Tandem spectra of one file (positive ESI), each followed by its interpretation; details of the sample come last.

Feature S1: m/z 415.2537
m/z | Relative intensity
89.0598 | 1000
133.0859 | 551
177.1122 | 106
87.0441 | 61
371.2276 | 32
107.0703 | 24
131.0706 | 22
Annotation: Level 3: C18H38O10 | [M+H]+ | Nonaethylene glycol or isomer | OCCOCCOCCOCCOCCOCCOCCOCCOCCO. Retention time: 0.0 min.
Peak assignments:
- m/z 87.0441 C4H7O2+
- m/z 89.0598 C4H9O2+
- m/z 107.0703 C4H11O3+
- m/z 131.0706 C6H11O3+
- m/z 371.2276 C16H35O9+

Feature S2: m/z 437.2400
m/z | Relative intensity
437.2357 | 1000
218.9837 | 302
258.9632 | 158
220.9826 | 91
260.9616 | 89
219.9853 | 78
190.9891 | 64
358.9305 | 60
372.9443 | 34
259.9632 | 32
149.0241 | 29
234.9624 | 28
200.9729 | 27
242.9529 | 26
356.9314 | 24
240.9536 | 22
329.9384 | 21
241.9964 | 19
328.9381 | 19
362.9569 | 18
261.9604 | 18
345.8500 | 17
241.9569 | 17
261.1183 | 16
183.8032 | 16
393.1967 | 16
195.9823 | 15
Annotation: Unassigned. Retention time: 0.2 min.

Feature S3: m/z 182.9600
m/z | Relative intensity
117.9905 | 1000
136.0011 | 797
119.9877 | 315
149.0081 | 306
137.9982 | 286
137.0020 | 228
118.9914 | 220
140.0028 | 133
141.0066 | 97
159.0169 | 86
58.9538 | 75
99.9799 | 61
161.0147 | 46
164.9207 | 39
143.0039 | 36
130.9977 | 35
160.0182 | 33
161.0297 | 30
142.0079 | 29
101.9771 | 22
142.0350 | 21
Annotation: Unknown. Retention time: 0.2 min.

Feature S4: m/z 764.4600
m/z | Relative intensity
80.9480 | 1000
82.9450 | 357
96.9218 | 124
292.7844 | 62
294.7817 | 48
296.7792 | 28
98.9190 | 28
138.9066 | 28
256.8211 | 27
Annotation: Unassigned. Retention time: 0.3 min.

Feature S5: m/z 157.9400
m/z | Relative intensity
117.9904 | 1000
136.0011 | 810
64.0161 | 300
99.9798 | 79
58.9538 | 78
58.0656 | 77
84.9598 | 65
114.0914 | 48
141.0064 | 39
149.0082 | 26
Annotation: Not annotated. Retention time: 0.3 min.

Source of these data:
Source given for the study: environmental samples
Acquired on: Q Exactive
Preparation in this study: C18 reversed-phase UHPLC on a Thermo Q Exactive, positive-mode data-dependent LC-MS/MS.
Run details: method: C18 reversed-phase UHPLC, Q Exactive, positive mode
Project: EMP 500 Metabolomics
Tags: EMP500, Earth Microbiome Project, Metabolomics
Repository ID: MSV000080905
